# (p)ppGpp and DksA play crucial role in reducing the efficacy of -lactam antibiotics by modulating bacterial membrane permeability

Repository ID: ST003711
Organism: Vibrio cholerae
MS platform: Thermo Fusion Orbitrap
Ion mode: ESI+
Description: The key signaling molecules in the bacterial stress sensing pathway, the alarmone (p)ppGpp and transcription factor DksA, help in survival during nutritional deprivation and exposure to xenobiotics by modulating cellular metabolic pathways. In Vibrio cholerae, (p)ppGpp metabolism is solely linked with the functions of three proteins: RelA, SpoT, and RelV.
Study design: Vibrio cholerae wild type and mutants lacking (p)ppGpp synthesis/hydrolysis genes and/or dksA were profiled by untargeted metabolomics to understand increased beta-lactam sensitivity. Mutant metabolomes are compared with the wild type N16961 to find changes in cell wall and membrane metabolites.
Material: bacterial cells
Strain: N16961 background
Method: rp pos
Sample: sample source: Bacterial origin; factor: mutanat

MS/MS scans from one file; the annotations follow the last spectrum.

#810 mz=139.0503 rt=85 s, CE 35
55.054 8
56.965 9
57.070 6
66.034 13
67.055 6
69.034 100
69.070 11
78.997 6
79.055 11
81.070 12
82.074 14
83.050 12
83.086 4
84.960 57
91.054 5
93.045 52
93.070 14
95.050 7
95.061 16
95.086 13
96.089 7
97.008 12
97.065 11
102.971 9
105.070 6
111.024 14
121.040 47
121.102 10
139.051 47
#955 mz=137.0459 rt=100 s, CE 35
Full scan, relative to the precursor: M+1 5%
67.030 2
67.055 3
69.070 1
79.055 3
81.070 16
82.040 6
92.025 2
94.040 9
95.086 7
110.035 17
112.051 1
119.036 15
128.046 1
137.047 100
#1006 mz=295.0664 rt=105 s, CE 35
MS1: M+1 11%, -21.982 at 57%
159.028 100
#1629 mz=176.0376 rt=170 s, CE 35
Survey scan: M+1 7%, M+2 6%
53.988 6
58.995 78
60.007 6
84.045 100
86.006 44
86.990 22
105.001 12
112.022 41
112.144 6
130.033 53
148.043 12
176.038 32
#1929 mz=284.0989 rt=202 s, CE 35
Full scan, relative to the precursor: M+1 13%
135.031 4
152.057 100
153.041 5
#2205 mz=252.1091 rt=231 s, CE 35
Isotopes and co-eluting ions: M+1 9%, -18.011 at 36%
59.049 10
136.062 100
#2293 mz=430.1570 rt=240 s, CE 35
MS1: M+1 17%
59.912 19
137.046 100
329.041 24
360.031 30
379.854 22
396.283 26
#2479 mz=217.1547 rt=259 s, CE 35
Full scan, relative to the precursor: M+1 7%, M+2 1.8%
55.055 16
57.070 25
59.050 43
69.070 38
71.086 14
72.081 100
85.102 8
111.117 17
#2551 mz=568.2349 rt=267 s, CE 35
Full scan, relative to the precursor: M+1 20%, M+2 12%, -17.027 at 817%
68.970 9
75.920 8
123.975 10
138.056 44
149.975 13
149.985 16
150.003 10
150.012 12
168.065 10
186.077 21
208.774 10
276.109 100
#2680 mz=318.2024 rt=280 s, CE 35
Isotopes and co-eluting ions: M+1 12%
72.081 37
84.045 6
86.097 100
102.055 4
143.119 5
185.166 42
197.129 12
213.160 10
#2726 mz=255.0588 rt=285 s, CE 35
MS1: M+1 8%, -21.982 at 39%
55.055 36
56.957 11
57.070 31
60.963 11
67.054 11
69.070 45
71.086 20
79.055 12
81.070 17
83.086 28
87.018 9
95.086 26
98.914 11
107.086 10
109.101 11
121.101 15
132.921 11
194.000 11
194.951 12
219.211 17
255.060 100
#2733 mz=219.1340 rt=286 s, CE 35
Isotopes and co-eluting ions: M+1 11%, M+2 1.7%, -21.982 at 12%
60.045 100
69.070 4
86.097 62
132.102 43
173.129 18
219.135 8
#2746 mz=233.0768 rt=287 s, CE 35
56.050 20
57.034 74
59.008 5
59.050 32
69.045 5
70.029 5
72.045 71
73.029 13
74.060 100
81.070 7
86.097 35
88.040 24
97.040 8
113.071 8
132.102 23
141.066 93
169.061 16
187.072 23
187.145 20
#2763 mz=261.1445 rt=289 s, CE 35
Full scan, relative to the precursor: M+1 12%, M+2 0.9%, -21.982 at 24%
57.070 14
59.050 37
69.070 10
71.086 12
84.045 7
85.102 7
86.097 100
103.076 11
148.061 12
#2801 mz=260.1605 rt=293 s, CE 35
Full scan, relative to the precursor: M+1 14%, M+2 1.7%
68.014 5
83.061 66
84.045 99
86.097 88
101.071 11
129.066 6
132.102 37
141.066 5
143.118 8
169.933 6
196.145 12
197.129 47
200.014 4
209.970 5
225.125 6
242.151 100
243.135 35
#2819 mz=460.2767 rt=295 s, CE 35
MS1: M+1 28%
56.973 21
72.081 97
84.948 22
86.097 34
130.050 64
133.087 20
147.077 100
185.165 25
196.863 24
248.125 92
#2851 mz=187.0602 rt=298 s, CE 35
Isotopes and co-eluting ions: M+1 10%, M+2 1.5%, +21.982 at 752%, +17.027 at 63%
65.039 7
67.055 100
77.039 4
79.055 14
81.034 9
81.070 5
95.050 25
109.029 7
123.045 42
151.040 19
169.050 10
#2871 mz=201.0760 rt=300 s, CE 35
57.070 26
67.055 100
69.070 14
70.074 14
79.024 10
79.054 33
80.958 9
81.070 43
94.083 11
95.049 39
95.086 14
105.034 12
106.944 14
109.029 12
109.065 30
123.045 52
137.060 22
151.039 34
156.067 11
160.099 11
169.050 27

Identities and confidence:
810 (139.0503): C6H7N2O2+; most likely C6H6N2O2 as [M+H]+. No structure assigned.
Peak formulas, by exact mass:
- 55.054: C4H7+ (loss of C2N2O2)
- 66.034: C4H4N+ (loss of C2H3NO2)
- 67.055: C5H7+ (loss of CN2O2)
- 69.034: C4H5O+ (loss of C2H2N2O)
- 83.050: C5H7O+ (loss of CN2O)
- 93.045: C5H5N2+ (loss of CH2O2)
- 95.061: C5H7N2+ (loss of CO2)
- 121.040: C6H5N2O+ (loss of H2O)
- 139.051: precursor
Candidates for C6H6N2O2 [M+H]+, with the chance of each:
- 0.44 Urocanic acid, O=C(O)C=Cc1cnc[nH]1
- 0.10 2-(1H-pyrimidin-6-ylidene)acetic acid, O=C(O)C=C1C=CN=CN1
- 0.03 2-cyanoethyl-isoxazolin-5-one, N#CCCC1=NOC(=O)C1
- 0.03 1H-1,4-diazepine-7-carboxylic acid, O=C(O)C1=CC=NC=CN1
- 0.03 3-imino-4H-pyridine-2-carboxylic acid, N=C1CC=CN=C1C(=O)O
- 0.37 other
955 (137.0459): [M+H]+ of Hypoxanthine (C5H4N4O); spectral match. O=c1[nH]cnc2[nH]cnc12 Stereochemistry is not determined. (Organoheterocyclic compounds / Imidazopyrimidines).
Peak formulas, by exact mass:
- 67.030: C3H3N2+ (loss of C2H2N2O)
- 82.040: C3H4N3+ (loss of C2HNO)
- 92.025: C4H2N3+ (loss of CH3NO)
- 94.040: C4H4N3+ (loss of HNCO)
- 110.035: C4H4N3O+ (loss of HCN)
- 119.036: C5H3N4+ (loss of H2O)
- 137.047: precursor
1006 (295.0664): Ion formula C10H8N8NaO2+; adduct and structure open. Another ion of the same compound would help confirm this.
Peak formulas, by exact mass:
- 159.028: C5H4N4NaO+ (loss of C5H4N4O)
1629 (176.0376): Ion formula C6H10NO3S+; adduct and structure open. Likely class: Carboxylic acids and derivatives.
Peak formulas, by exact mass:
- 58.995: C2H3S+ (loss of C4H7NO3)
- 84.045: C4H6NO+ (loss of C2H4O2S)
- 86.006: C3H4NS+ (loss of C3H6O3)
- 86.990: C3H3OS+ (loss of C3H7NO2)
- 105.001: C3H5O2S+ (loss of C3H5NO)
- 112.022: C5H6NS+ (loss of CH2O2 + H2O)
- 130.033: C5H8NOS+ (loss of CH2O2)
- 148.043: C5H10NO2S+ (loss of CO)
- 176.038: precursor
Candidates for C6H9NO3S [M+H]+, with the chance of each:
- 0.27 2-acetyl-1,3-thiazolidine-4-carboxylic acid, CC(=O)C1NC(C(=O)O)CS1
- 0.03 O=CCC1NC(C(=O)O)CS1 (in silico)
- 0.70 other
1929 (284.0989): C10H13N5O5, seen as [M+H]+. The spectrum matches Guanosine, Nc1nc(=O)c2ncn(C3OC(CO)C(O)C3O)c2[nH]1 (MSI level 2). Isomers are not excluded. Belongs to Purine nucleosides.
Peak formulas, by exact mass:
- 135.031: C5H3N4O+ (loss of C5H11NO4)
- 152.057: C5H6N5O+ protonated guanine
- 153.041: C5H5N4O2+ (loss of C5H9NO3)
2205 (252.1091): Ion formula probably C10H14N5O3+.
Peak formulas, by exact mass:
- 59.049: C3H7O+ (loss of C7H7N5O2)
- 136.062: C5H6N5+ (loss of C5H8O3)
2293 (430.1570): Not annotated.
2479 (217.1547): C10H21N2O3+; most likely C10H20N2O3 as [M+H]+. No structure assigned. Likely class: Carboxylic acids and derivatives.
Peak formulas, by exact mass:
- 55.055: C4H7+ (loss of C6H14N2O3)
- 57.070: C4H9+ (loss of C6H12N2O3)
- 59.050: C3H7O+ (loss of C7H14N2O2)
- 69.070: C5H9+ (loss of C5H12N2O3)
- 71.086: C5H11+ (loss of C5H10N2O3)
- 72.081: C4H10N+ (loss of C6H11NO3)
- 85.102: C6H13+ (loss of C4H8N2O3)
- 111.117: C8H15+ (loss of C2H6N2O3)
2551 (568.2349): Ion formula C22H38N3O14+; adduct and structure open. Another ion of the same compound would help confirm this.
Peak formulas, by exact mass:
- 138.056: C7H8NO2+
- 150.003: C3H4NO6+
- 168.065: C8H10NO3+
- 186.077: C8H12NO4+
- 276.109: C11H18NO7+
2680 (318.2024): C14H28N3O5+; most likely C14H27N3O5 as [M+H]+. No structure assigned. Likely class: Polypeptides.
Peak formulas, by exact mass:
- 72.081: C4H10N+
- 84.045: C4H6NO+
- 86.097: C5H12N+
- 102.055: C4H8NO2+
- 143.119: C7H15N2O+ (loss of C7H13NO4)
- 185.166: C10H21N2O+ (loss of C4H7NO4)
- 197.129: C10H17N2O2+ (loss of C4H11NO3)
- 213.160: C11H21N2O2+ (loss of C3H7NO3)
Candidates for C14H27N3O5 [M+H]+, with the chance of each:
- 0.13 Val-Ile-Ser, CCC(C)C(NC(=O)C(N)C(C)C)C(=O)NC(CO)C(=O)O
- 0.06 Val-Leu-Ser, CC(C)CC(NC(=O)C(N)C(C)C)C(=O)NC(CO)C(=O)O
- 0.06 Ile-Val-Ser, CCC(C)C(N)C(=O)NC(C(=O)NC(CO)C(=O)O)C(C)C
- 0.03 Leu-Val-Ser, CC(C)CC(N)C(=O)NC(C(=O)NC(CO)C(=O)O)C(C)C
- 0.72 other
2726 (255.0588): Ion formula C8H12N2NaO6+; adduct and structure open. Likely class: Carboxylic acids and derivatives. Another ion of the same compound would help confirm this.
Peak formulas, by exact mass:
- 55.055: C4H7+
- 57.070: C4H9+ (loss of C4H3N2NaO6)
- 67.054: C5H7+ (loss of C3H5N2NaO6)
- 69.070: C5H9+ (loss of C3H3N2NaO6)
- 71.086: C5H11+ (loss of C3HN2NaO6)
- 79.055: C6H7+ (loss of C2H5N2NaO6)
- 81.070: C6H9+ (loss of C2H3N2NaO6)
- 83.086: C6H11+ (loss of C2HN2NaO6)
- 95.086: C7H11+ (loss of CHN2NaO6)
- 255.060: precursor
2733 (219.1340): Level 2: Serylleucine | C9H18N2O4 | [M+H]+ | CC(C)CC(NC(=O)C(N)CO)C(=O)O Regioisomers cannot be ruled out by MS2. Belongs to Carboxylic acids and derivatives.
Peak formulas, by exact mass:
- 60.045: C2H6NO+ (loss of C7H13NO3)
- 86.097: C5H12N+ (loss of C4H7NO4)
- 132.102: C6H14NO2+ (loss of C3H5NO2)
- 173.129: C8H17N2O2+ (loss of CH2O2)
- 219.135: precursor
2746 (233.0768): Ion formula C8H13N2O6+; adduct and structure open. Likely class: Carboxylic acids and derivatives.
Peak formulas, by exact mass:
- 56.050: C3H6N+ (loss of C5H7NO6)
- 57.034: C3H5O+ (loss of C5H8N2O5)
- 59.050: C3H7O+ (loss of C5H6N2O5)
- 69.045: C3H5N2+ (loss of C5H8O6)
- 70.029: C3H4NO+ (loss of C5H9NO5)
- 72.045: C3H6NO+ (loss of C5H7NO5)
- 73.029: C3H5O2+ (loss of C5H8N2O4)
- 74.060: C3H8NO+ (loss of C5H5NO5)
- 81.070: C6H9+ (loss of C2H4N2O6)
- 86.097: C5H12N+ (loss of C3HNO6)
- 88.040: C3H6NO2+ (loss of C5H7NO4)
- 97.040: C4H5N2O+ (loss of C4H8O5)
- 113.071: C5H9N2O+ (loss of C3H4O5)
- 141.066: C6H9N2O2+ (loss of C2H4O4)
- 169.061: C7H9N2O3+ (loss of CH2O2 + H2O)
- 187.072: C7H11N2O4+ (loss of CH2O2)
Candidates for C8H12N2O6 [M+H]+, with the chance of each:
- 0.18 CC(NC(=O)C(=O)NC(C)C(=O)O)C(=O)O
- 0.82 other
2763 (261.1445): C11H21N2O5+; most likely C11H20N2O5 as [M+H]+. No structure assigned. Likely class: Carboxylic acids and derivatives.
Peak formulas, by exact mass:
- 57.070: C4H9+
- 59.050: C3H7O+
- 69.070: C5H9+ (loss of C6H12N2O5)
- 71.086: C5H11+ (loss of C6H10N2O5)
- 84.045: C4H6NO+ (loss of C7H15NO4)
- 85.102: C6H13+ (loss of C5H8N2O5)
- 86.097: C5H12N+ (loss of C6H9NO5)
- 103.076: C5H11O2+ (loss of C6H10N2O3)
- 148.061: C5H10NO4+ (loss of C6H11NO)
Candidates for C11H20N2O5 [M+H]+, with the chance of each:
- 0.15 Isoleucylglutamate, CCC(C)C(N)C(=O)NC(CCC(=O)O)C(=O)O
- 0.14 Leu-Glu, CC(C)CC(N)C(=O)NC(CCC(=O)O)C(=O)O
- 0.71 other
2801 (260.1605): C11H22N3O4+; most likely C11H21N3O4 as [M+H]+. No structure assigned. Likely class: Carboxylic acids and derivatives.
Peak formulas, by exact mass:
- 83.061: C4H7N2+ (loss of C7H15NO4)
- 84.045: C4H6NO+ (loss of C7H16N2O3)
- 86.097: C5H12N+ (loss of C6H10N2O4)
- 101.071: C4H9N2O+ (loss of C7H13NO3)
- 129.066: C5H9N2O2+ (loss of C6H13NO2)
- 132.102: C6H14NO2+ (loss of C5H8N2O2)
- 141.066: C6H9N2O2+ (loss of C5H13NO2)
- 143.118: C7H15N2O+ (loss of C4H7NO3)
- 196.145: C10H18N3O+ (loss of CH2O2 + H2O)
- 197.129: C10H17N2O2+ (loss of CH5NO2)
- 225.125: C11H17N2O3+ (loss of H2O + NH3)
- 242.151: C11H20N3O3+ (loss of H2O)
- 243.135: C11H19N2O4+ (loss of NH3)
Candidates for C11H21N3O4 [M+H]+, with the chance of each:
- 0.10 Gln-Ile, CCC(C)C(NC(=O)C(N)CCC(N)=O)C(=O)O
- 0.06 Gln-Leu, CC(C)CC(NC(=O)C(N)CCC(N)=O)C(=O)O
- 0.84 other
2819 (460.2767): Ion formula C20H38N5O7+; adduct and structure open.
Peak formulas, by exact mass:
- 72.081: C4H10N+
- 86.097: C5H12N+
- 130.050: C5H8NO3+
- 133.087: C6H13O3+
- 147.077: C5H11N2O3+
- 185.165: C10H21N2O+
- 248.125: C9H18N3O5+
2851 (187.0602): Ion formula C8H11O5+; adduct and structure open.
Peak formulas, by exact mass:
- 65.039: C5H5+ (loss of C3H6O5)
- 67.055: C5H7+ (loss of C3H4O5)
- 77.039: C6H5+ (loss of C2H6O5)
- 79.055: C6H7+ (loss of C2H4O5)
- 81.034: C5H5O+ (loss of C3H6O4)
- 81.070: C6H9+ (loss of C2H2O5)
- 95.050: C6H7O+ (loss of C2H4O4)
- 109.029: C6H5O2+ (loss of C2H6O3)
- 123.045: C7H7O2+ (loss of CH2O2 + H2O)
- 151.040: C8H7O3+ (loss of 2 H2O)
- 169.050: C8H9O4+ (loss of H2O)
2871 (201.0760): C9H13O5+; most likely C9H12O5 as [M+H]+. No structure assigned.
Peak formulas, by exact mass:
- 57.070: C4H9+ (loss of C5H4O5)
- 67.055: C5H7+ (loss of C4H6O5)
- 69.070: C5H9+ (loss of C4H4O5)
- 79.054: C6H7+ (loss of C3H6O5)
- 81.070: C6H9+ (loss of C3H4O5)
- 95.049: C6H7O+ (loss of C3H6O4)
- 95.086: C7H11+ (loss of C2H2O5)
- 105.034: C7H5O+ (loss of C2H8O4)
- 109.029: C6H5O2+ (loss of C3H8O3)
- 109.065: C7H9O+ (loss of C2H4O4)
- 123.045: C7H7O2+ (loss of C2H6O3)
- 137.060: C8H9O2+ (loss of CH2O2 + H2O)
- 151.039: C8H7O3+ (loss of CH6O2)
- 169.050: C8H9O4+ (loss of CH4O)
